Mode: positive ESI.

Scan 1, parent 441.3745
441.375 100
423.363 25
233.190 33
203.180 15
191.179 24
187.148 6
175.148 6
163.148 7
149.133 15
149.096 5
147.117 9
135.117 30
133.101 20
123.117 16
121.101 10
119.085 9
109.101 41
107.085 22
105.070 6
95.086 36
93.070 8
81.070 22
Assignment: Composition C30H49O2+; not identified further. Class: Prenol lipids. RT = 6.0 min.
Peak formulas, by exact mass: 81.070: C6H9+ | 93.070: C7H9+ | 95.086: C7H11+ | 105.070: C8H9+ | 107.085: C8H11+ | 109.101: C8H13+ | 119.085: C9H11+ | 121.101: C9H13+ | 123.117: C9H15+ | 133.101: C10H13+ | 135.117: C10H15+ | 147.117: C11H15+ | 149.096: C10H13O+ | 149.133: C11H17+ | 163.148: C12H19+ | 175.148: C13H19+ | 187.148: C14H19+ | 191.179: C14H23+ | 203.180: C15H23+ | 233.190: C16H25O+ | 423.363: C30H47O+ loss of H2O | 441.375: C30H49O2+ (precursor)

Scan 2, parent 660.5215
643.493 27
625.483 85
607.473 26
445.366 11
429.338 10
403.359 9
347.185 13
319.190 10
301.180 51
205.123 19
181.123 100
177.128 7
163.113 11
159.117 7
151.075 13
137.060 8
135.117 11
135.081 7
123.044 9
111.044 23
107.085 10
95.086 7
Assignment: C40H70NO6+; most likely C40H66O6 as [M+NH4]+. No structure assigned. RT = 6.7 min.
Peak formulas, by exact mass: 95.086: C7H11+ | 107.085: C8H11+ | 111.044: C6H7O2+ | 123.044: C7H7O2+ | 135.081: C9H11O+ | 135.117: C10H15+ | 137.060: C8H9O2+ | 151.075: C9H11O2+ | 159.117: C12H15+ | 163.113: C11H15O+ | 177.128: C12H17O+ | 181.123: C11H17O2+ | 205.123: C13H17O2+ | 301.180: C19H25O3+ | 319.190: C19H27O4+ | 347.185: C20H27O5+ | 403.359: C27H47O2+ | 429.338: C28H45O3+ | 445.366: C29H49O3+ | 607.473: C40H63O4+ loss of 2 H2O + NH3 | 625.483: C40H65O5+ loss of H2O + NH3 | 643.493: C40H67O6+ loss of NH3
Chance of each structure for C40H66O6 [M+NH4]+: Cc1c(C)c2c(c(C)c1OCC(=O)CC(CCC(=O)C(C)C)C(=O)O)CCC(C)(CCCC(C)CCCC(C)CCCC(C)C)O2, p=0.41 | not listed, p=0.59

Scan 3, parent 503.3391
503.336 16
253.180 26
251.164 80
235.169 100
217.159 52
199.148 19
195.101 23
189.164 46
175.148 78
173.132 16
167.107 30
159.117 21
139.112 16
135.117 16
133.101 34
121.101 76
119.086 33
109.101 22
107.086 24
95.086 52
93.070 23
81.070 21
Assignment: Composition C30H47O6+; not identified further. RT = 5.3 min.
Peak formulas, by exact mass: 81.070: C6H9+ | 93.070: C7H9+ | 95.086: C7H11+ | 107.086: C8H11+ | 109.101: C8H13+ | 119.086: C9H11+ | 121.101: C9H13+ | 133.101: C10H13+ | 135.117: C10H15+ | 139.112: C9H15O+ | 159.117: C12H15+ | 167.107: C10H15O2+ | 173.132: C13H17+ | 175.148: C13H19+ | 189.164: C14H21+ | 195.101: C11H15O3+ | 199.148: C15H19+ | 217.159: C15H21O+ | 235.169: C15H23O2+ | 251.164: C15H23O3+ | 253.180: C15H25O3+ | 503.336: C30H47O6+ (precursor)

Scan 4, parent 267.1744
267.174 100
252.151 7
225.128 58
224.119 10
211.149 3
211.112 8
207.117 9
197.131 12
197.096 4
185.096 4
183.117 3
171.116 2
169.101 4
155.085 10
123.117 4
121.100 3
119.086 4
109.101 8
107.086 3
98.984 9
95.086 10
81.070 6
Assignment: Composition C19H23O+; not identified further. RT = 5.4 min.
Peak formulas, by exact mass: 81.070: C6H9+ | 95.086: C7H11+ | 107.086: C8H11+ | 109.101: C8H13+ | 119.086: C9H11+ | 123.117: C9H15+ | 155.085: C12H11+ | 169.101: C13H13+ loss of C6H10O | 183.117: C14H15+ loss of C5H8O | 185.096: C13H13O+ loss of C6H10 | 197.096: C14H13O+ loss of C5H10 | 207.117: C16H15+ loss of C3H8O | 211.112: C15H15O+ loss of C4H8 | 211.149: C16H19+ loss of C3H4O | 224.119: C16H16O+• | 225.128: C16H17O+ loss of C3H6 | 252.151: C18H20O+• | 267.174: C19H23O+ (precursor)

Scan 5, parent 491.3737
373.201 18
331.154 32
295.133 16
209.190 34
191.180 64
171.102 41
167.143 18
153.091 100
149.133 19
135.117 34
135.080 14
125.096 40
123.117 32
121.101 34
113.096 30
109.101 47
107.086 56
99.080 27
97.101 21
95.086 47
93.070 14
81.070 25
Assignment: Composition C30H51O5+; not identified further. RT = 5.7 min.
Peak formulas, by exact mass: 81.070: C6H9+ | 93.070: C7H9+ | 95.086: C7H11+ | 97.101: C7H13+ | 99.080: C6H11O+ | 107.086: C8H11+ | 109.101: C8H13+ | 113.096: C7H13O+ | 121.101: C9H13+ | 123.117: C9H15+ | 125.096: C8H13O+ | 135.080: C9H11O+ | 135.117: C10H15+ | 149.133: C11H17+ | 153.091: C9H13O2+ | 167.143: C11H19O+ | 171.102: C9H15O3+ | 191.180: C14H23+ | 209.190: C14H25O+

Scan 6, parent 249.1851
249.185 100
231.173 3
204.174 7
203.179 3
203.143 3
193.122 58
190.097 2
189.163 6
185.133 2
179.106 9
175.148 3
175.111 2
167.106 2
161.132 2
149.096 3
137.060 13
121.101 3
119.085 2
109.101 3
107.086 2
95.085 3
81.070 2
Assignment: Composition C16H25O2+; not identified further. RT = 5.2 min.
Peak formulas, by exact mass: 95.085: C7H11+ | 107.086: C8H11+ | 109.101: C8H13+ | 121.101: C9H13+ | 137.060: C8H9O2+ | 149.096: C10H13O+ | 167.106: C10H15O2+ loss of C6H10 | 175.148: C13H19+ loss of C3H6O2 | 179.106: C11H15O2+ loss of C5H10 | 185.133: C14H17+ loss of C2H8O2 | 193.122: C12H17O2+ loss of C4H8 | 203.143: C14H19O+ loss of C2H6O | 203.179: C15H23+ loss of CH2O2 | 249.185: C16H25O2+ (precursor)

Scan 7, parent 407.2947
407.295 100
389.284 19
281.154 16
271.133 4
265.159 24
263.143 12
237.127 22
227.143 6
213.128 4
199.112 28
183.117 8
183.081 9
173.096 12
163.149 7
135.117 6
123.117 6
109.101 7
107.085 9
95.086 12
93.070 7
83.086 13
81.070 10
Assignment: Composition C28H39O2+; not identified further. RT = 5.7 min.
Peak formulas, by exact mass: 81.070: C6H9+ | 83.086: C6H11+ | 93.070: C7H9+ | 95.086: C7H11+ | 107.085: C8H11+ | 109.101: C8H13+ | 123.117: C9H15+ | 135.117: C10H15+ | 163.149: C12H19+ | 173.096: C12H13O+ | 183.081: C13H11O+ | 183.117: C14H15+ | 199.112: C14H15O+ | 213.128: C15H17O+ | 227.143: C16H19O+ | 237.127: C17H17O+ | 263.143: C19H19O+ | 265.159: C19H21O+ | 281.154: C19H21O2+ | 389.284: C28H37O+ loss of H2O | 407.295: C28H39O2+ (precursor)

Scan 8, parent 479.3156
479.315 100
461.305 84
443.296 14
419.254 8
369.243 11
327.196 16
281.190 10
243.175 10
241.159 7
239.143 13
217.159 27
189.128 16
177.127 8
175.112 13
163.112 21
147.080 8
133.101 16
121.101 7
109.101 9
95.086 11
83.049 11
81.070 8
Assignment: Composition C31H43O4+; not identified further. RT = 5.6 min.
Peak formulas, by exact mass: 81.070: C6H9+ | 83.049: C5H7O+ | 95.086: C7H11+ | 109.101: C8H13+ | 121.101: C9H13+ | 133.101: C10H13+ | 147.080: C10H11O+ | 163.112: C11H15O+ | 175.112: C12H15O+ | 177.127: C12H17O+ | 189.128: C13H17O+ | 217.159: C15H21O+ | 239.143: C17H19O+ | 241.159: C17H21O+ | 243.175: C17H23O+ | 281.190: C20H25O+ | 327.196: C21H27O3+ | 369.243: C24H33O3+ | 443.296: C31H39O2+ loss of 2 H2O | 461.305: C31H41O3+ loss of H2O | 479.315: C31H43O4+ (precursor)

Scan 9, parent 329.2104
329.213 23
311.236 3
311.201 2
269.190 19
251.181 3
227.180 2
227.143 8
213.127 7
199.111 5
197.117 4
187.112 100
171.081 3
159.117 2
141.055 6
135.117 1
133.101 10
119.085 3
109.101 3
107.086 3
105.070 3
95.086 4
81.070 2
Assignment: C21H29O3+; most likely C21H28O3 as [M+H]+. No structure assigned. Class: Prenol lipids. RT = 5.4 min.
Peak formulas, by exact mass: 95.086: C7H11+ | 133.101: C10H13+ | 141.055: C7H9O3+ | 187.112: C13H15O+ | 197.117: C11H17O3+ | 199.111: C14H15O+ | 213.127: C15H17O+ | 227.143: C16H19O+ | 269.190: C19H25O+ loss of C2H4O2 | 329.213: C21H29O3+ (precursor)
Chance of each structure for C21H28O3 [M+H]+: methyl 7-oxodehydroabietate, COC(=O)C1(C)CCCC2(C)c3ccc(C(C)C)cc3C(=O)CC12, p=0.49 | COC(=O)C1(C)CCCC2(C)c3cc(O)c(C(C)C)cc3C=CC12, p=0.14 | C=C(C)c1cc(O)cc2c1CCC1C(C)(C(=O)OC)CCCC21C, p=0.06 | not listed, p=0.31

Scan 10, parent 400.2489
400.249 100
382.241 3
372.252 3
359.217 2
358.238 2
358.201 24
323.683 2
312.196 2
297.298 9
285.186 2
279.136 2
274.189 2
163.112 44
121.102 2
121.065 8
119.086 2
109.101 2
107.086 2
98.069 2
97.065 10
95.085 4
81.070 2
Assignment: Best ion formula, uncertain: C24H34NO4+. RT = 5.1 min.
Peak formulas, by exact mass: 95.085: C7H11+ | 97.065: C6H9O+ | 107.086: C8H11+ | 109.101: C8H13+ | 121.065: C8H9O+ | 121.102: C9H13+ | 163.112: C11H15O+ | 285.186: C19H25O2+ | 312.196: C20H26NO2+ loss of C4H8O2 | 358.201: C21H28NO4+ loss of C3H6 | 358.238: C22H32NO3+ loss of C2H2O | 372.252: C23H34NO3+ loss of CO | 400.249: C24H34NO4+ (precursor)

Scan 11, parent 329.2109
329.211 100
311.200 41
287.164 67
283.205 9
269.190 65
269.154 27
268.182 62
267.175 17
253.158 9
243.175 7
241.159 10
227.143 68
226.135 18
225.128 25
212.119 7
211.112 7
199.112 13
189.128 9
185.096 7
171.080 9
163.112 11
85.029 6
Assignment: Composition C21H29O3+; not identified further. RT = 6.1 min.
Peak formulas, by exact mass: 85.029: C4H5O2+ | 163.112: C11H15O+ | 171.080: C12H11O+ | 185.096: C13H13O+ | 189.128: C13H17O+ | 199.112: C14H15O+ | 211.112: C15H15O+ | 212.119: C15H16O+• | 225.128: C16H17O+ | 226.135: C16H18O+• | 227.143: C16H19O+ | 241.159: C17H21O+ loss of C4H8O2 | 243.175: C17H23O+ loss of C4H6O2 | 253.158: C18H21O+ loss of C3H8O2 | 267.175: C19H23O+ loss of C2H6O2 | 268.182: C19H24O+• | 269.154: C18H21O2+ loss of C3H8O | 269.190: C19H25O+ loss of C2H4O2 | 283.205: C20H27O+ loss of CH2O2 | 287.164: C18H23O3+ loss of C3H6 | 311.200: C21H27O2+ loss of H2O | 329.211: C21H29O3+ (precursor)

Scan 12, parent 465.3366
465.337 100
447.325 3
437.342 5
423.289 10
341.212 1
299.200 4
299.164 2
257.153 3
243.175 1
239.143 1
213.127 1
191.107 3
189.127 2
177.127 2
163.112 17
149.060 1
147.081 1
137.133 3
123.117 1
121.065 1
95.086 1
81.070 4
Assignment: Composition C31H45O3+; not identified further. Class: Prenol lipids. RT = 6.2 min.
Peak formulas, by exact mass: 81.070: C6H9+ | 95.086: C7H11+ | 121.065: C8H9O+ | 123.117: C9H15+ | 137.133: C10H17+ | 147.081: C10H11O+ | 149.060: C9H9O2+ | 163.112: C11H15O+ | 177.127: C12H17O+ | 189.127: C13H17O+ | 191.107: C12H15O2+ | 213.127: C15H17O+ | 239.143: C17H19O+ | 243.175: C17H23O+ | 257.153: C17H21O2+ | 299.164: C19H23O3+ | 299.200: C20H27O2+ | 341.212: C22H29O3+ | 423.289: C28H39O3+ loss of C3H6 | 437.342: C30H45O2+ loss of CO | 447.325: C31H43O2+ loss of H2O | 465.337: C31H45O3+ (precursor)

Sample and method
Organisms in the study include: Pseudomonas, Bacillus, Melon
Acquired on: Q Exactive
Treatment: Pseudomonas 3610
Material: soil
Project: bacterized plants
MassIVE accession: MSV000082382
